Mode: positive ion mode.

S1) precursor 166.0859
1. pk 67.055 96 = C5H7+
2. pk 69.070 51 = C5H9+
3. pk 81.070 281 = C6H9+
4. pk 84.960 154
5. pk 89.060 758
6. pk 91.054 45 = C7H7+
7. pk 93.070 423 = C7H9+
8. pk 95.086 204 = C7H11+
9. pk 105.963 149
10. pk 107.086 999 = C8H11+
11. pk 109.065 283 = C7H9O+
12. pk 109.101 365
13. pk 111.081 65 = C7H11O+
14. pk 123.081 180 = C8H11O+
15. pk 123.117 532
16. pk 131.950 135
17. pk 133.086 96
18. pk 133.101 319
19. pk 149.961 167
20. pk 150.027 163
21. pk 151.096 349
22. pk 151.111 274
What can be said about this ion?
The ion is C9H12NO2+. tR 2.1 min.

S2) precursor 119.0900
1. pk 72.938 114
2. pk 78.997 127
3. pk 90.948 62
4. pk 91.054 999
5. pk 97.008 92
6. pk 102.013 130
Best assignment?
Not annotated. tR 4.4 min.

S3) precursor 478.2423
1. pk 85.029 73 = C4H5O2+
2. pk 133.135 33
3. pk 197.059 145 = C13H9O2+
4. pk 211.074 639 = C14H11O2+
5. pk 212.078 47
6. pk 225.091 170 = C15H13O2+
7. pk 239.105 45 = C16H15O2+
8. pk 281.153 999 = C19H21O2+
9. pk 282.156 151
10. pk 360.209 41
Identity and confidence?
Likely formula C25H32O8 ([M+NH4]+, ion C25H36NO8+). tR 8.1 min.

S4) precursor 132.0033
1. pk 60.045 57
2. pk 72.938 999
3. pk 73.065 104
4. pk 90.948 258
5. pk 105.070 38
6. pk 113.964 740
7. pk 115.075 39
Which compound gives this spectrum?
Not annotated. tR 2.2 min.

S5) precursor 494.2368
1. pk 85.029 50 = C4H5O2+
2. pk 99.081 72 = C6H11O+
3. pk 107.049 999 = C7H7O+
4. pk 108.052 63
5. pk 133.064 743 = C9H9O+
6. pk 134.068 59
7. pk 177.090 95 = C11H13O2+
8. pk 191.105 96 = C12H15O2+
9. pk 211.075 98 = C14H11O2+
10. pk 223.075 131 = C15H11O2+
11. pk 225.090 51 = C15H13O2+
12. pk 237.090 172 = C16H13O2+
13. pk 251.106 91 = C17H15O2+
14. pk 261.126 94 = C19H17O+
15. pk 279.137 691
16. pk 280.140 85
17. pk 297.148 574 = C19H21O3+
18. pk 298.151 65
What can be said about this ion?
Likely formula C25H32O9 ([M+NH4]+, ion C25H36NO9+). tR 7.9 min.
Structure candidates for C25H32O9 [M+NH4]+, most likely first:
- O=C(CCc1ccc(O)cc1)CC(CCc1ccc(O)cc1)OC1OC(CO)C(O)C(O)C1O (0.30)
- none of these (0.70)

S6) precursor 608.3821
1. pk 87.044 123 = C4H7O2+
2. pk 89.060 999 = C4H9O2+ from *CCOCCO
3. pk 112.949 43
4. pk 133.085 546 = C6H13O3+ from *CCOCCOCCO
5. pk 236.008 54
6. pk 330.000 50
7. pk 554.614 57
What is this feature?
Best structure, with high confidence: HO-PEG13-OH, OCCOCCOCCOCCOCCOCCOCCOCCOCCOCCOCCOCCOCCO (C26H54O14, [M+NH4]+). tR 7.4 min.
Structure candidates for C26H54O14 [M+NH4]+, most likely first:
- HO-PEG13-OH, OCCOCCOCCOCCOCCOCCOCCOCCOCCOCCOCCOCCOCCO (0.95)
- none of these (0.05)

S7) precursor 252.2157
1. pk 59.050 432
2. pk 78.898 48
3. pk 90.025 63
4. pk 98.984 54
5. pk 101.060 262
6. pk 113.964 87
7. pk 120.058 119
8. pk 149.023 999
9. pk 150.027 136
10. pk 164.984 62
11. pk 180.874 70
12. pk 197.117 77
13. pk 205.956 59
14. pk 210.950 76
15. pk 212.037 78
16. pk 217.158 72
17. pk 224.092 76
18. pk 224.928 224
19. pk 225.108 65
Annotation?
Unknown. tR 1.8 min.

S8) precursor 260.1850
1. pk 81.070 79 = C6H9+
2. pk 137.096 104 = C9H13O+
3. pk 148.818 75
4. pk 154.932 105
5. pk 191.059 340
6. pk 195.958 94
7. pk 207.138 999 = C13H19O2+
8. pk 225.149 104 = C13H21O3+
9. pk 245.020 72
What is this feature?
Likely formula C13H22O4 ([M+NH4]+, ion C13H26NO4+). tR 7.9 min.

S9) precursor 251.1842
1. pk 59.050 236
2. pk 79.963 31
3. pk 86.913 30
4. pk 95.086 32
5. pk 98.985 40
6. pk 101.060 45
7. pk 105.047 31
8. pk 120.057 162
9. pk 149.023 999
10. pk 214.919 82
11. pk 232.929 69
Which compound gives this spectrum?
Not annotated. tR 4.3 min.

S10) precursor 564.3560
1. pk 57.026 34
2. pk 87.044 106 = C4H7O2+
3. pk 89.060 999 = C4H9O2+ from *CCOCCO
4. pk 91.027 39
5. pk 133.085 528 = C6H13O3+ from *CCOCCOCCO
6. pk 177.112 48 = C8H17O4+ from *CCOCCOCCOCCO
7. pk 245.252 39
8. pk 251.761 51
9. pk 277.706 49
10. pk 310.970 44
11. pk 389.317 52
12. pk 425.401 46
What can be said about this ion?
Best structure, with high confidence: dodecaethylene glycol, OCCOCCOCCOCCOCCOCCOCCOCCOCCOCCOCCOCCO (C24H50O13, [M+NH4]+). tR 7.3 min.
Structure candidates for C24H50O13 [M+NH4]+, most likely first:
- dodecaethylene glycol, OCCOCCOCCOCCOCCOCCOCCOCCOCCOCCOCCOCCO (0.95)
- none of these (0.05)

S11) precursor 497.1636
1. pk 70.066 84
2. pk 107.049 999 = C7H7O+
3. pk 108.053 78
4. pk 125.059 42 = C7H9O2+
5. pk 133.064 188 = C9H9O+
6. pk 147.080 125 = C10H11O+
7. pk 151.038 952 = C8H7O3+
8. pk 152.042 72
9. pk 153.054 41 = C8H9O3+
10. pk 161.097 33
11. pk 169.049 84 = C8H9O4+
12. pk 181.050 68 = C9H9O4+
13. pk 185.080 178 = C9H13O4+
14. pk 187.111 262 = C13H15O+
15. pk 188.115 40
16. pk 281.152 85 = C19H21O2+
17. pk 295.082 31
Annotation?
Likely formula C23H28O12 ([M+H]+, ion C23H29O12+). tR 7.9 min.
Structure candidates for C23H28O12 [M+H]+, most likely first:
- COc1cc(C(=O)OCC2OC(Oc3cc(OC)c(OC)c(OC)c3)C(O)C(O)C2O)ccc1O (0.13)
- none of these (0.87)

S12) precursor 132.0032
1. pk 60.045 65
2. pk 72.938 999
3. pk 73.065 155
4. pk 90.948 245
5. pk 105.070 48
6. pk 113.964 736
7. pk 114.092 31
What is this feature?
Unknown. tR 6.5 min.

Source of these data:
Listed for the study as a whole: Bacteria, Fungi
Mass spectrometer: Q Exactive Plus
Preparation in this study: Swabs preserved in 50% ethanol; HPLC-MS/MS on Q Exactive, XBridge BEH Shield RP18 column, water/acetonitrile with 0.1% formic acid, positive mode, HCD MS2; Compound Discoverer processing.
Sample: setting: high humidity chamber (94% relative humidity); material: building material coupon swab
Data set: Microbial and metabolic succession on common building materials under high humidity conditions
